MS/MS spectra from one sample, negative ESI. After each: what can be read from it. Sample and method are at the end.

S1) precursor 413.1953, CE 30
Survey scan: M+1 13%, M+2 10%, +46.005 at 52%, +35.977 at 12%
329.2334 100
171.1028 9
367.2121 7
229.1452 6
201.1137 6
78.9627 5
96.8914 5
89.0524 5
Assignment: No annotation. Elutes at 1.1 min.

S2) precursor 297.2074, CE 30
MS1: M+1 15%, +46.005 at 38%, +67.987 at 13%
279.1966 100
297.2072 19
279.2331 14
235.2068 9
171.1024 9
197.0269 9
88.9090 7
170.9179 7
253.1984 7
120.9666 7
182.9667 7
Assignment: Assigned ions: 279.1966 C17H27O3-, 235.2068 C16H27O-, 171.1024 C9H15O3-. The ion is C17H29O4-. Possibly formed in the source. Elutes at 1.1 min.

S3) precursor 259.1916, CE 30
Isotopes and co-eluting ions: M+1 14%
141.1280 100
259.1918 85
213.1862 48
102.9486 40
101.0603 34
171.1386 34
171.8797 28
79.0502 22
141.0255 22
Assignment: The ion is C14H27O4-. Likely class: Fatty Acyls. Elutes at 1.3 min.

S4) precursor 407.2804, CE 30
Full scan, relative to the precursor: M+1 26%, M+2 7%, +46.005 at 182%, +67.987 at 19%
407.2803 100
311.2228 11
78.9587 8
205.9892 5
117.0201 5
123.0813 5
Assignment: Peaks explained: 311.2228 C18H31O4-, 123.0813 C8H11O-, 117.0201 C4H5O4-. The ion is C24H39O5-. Elutes at 1.3 min.
Possible structures for C24H40O5 [M-H]- (probability): Butaprost, CCCC1(C(O)CC=CC2C(O)CC(=O)C2CCCCCCC(=O)OC)CCC1, p=0.30 | none of these, p=0.70

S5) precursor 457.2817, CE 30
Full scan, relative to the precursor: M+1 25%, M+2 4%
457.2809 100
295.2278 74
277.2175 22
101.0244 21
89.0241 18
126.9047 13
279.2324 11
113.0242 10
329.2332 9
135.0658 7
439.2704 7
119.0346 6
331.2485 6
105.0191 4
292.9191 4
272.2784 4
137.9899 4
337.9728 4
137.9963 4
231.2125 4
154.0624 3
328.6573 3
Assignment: Ion C24H41O8-, likely [M-H]- of C24H42O8; structure open. Elutes at 1.1 min.
Possible structures for C24H42O8 [M-H]- (probability): O=C(O)CCCCCCCC=CCC=CCCCCCOC1OC(CO)C(O)C(O)C1O, p=0.19 | CC(CCCC=CCC=CCCCCCCCC(=O)O)OC1OC(CO)C(O)C(O)C1O (in silico), p=0.04 | CCCCCC(C=CC=CCCCCCCCC(=O)O)OC1OC(CO)C(O)C(O)C1O (in silico), p=0.03 | none of these, p=0.74

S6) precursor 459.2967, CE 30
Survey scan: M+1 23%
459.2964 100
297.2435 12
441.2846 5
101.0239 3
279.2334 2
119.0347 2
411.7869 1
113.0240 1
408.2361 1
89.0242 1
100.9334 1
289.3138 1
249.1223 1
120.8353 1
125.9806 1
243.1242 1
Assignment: Assigned ions: 441.2846 C24H41O7-, 297.2435 C18H33O3-. Ion C24H43O8-, likely [M-H]- of C24H44O8; structure open. Likely class: Fatty Acyls. Elutes at 1.2 min.
Possible structures for C24H44O8 [M-H]- (probability): 17-hydroxyoctadec-9-enoic acid 17-O-glucoside, CC(CCCCCCC=CCCCCCCCC(=O)O)OC1OC(CO)C(O)C(O)C1O, p=0.13 | 18-hydroxyoctadec-9-enoic acid 18-O-glucoside, O=C(O)CCCCCCCC=CCCCCCCCCOC1OC(CO)C(O)C(O)C1O, p=0.08 | CCCCCCC(CC=CCCCCCCCC(=O)O)OC1OC(CO)C(O)C(O)C1O (in silico), p=0.06 | none of these, p=0.73

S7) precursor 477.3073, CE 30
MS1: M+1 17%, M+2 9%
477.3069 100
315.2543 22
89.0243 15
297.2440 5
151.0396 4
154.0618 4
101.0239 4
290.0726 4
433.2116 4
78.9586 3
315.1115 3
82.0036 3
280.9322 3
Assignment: Peaks explained: 315.2543 C18H35O4-, 89.0243 C3H5O3-. Ion C24H45O9-, likely [M-H]- of C24H46O9; structure open. Elutes at 1.2 min.
Possible structures for C24H46O9 [M-H]- (probability): CC(C(=O)O)C(CCCCCCCCCCCC(C)(C)O)OC1OC(CO)C(O)C(O)C1O, p=0.06 | CCCCCCCCC(O)C(CCCCCCCC(=O)O)OC1OC(CO)C(O)C(O)C1O (in silico), p=0.03 | CCCCCCCCC(OC1OC(CO)C(O)C(O)C1O)C(O)CCCCCCCC(=O)O (in silico), p=0.03 | none of these, p=0.88

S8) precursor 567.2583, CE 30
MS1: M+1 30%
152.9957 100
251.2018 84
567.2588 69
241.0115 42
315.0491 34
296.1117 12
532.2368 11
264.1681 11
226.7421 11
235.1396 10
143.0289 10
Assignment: [M-H]- of LPI 16:2, C25H45O12P (rule-based lipid annotation). Elutes at 1.2 min.

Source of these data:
Species: Helicoverpa armigera
Instrument: Thermo Fusion Tribrid Orbitrap
Time: late response (48 h)
Material: whole larvae
Method: negative mode
Treatment: artificial diet (control)
Medium: artificial diet
Sample: sample source: Late
Title: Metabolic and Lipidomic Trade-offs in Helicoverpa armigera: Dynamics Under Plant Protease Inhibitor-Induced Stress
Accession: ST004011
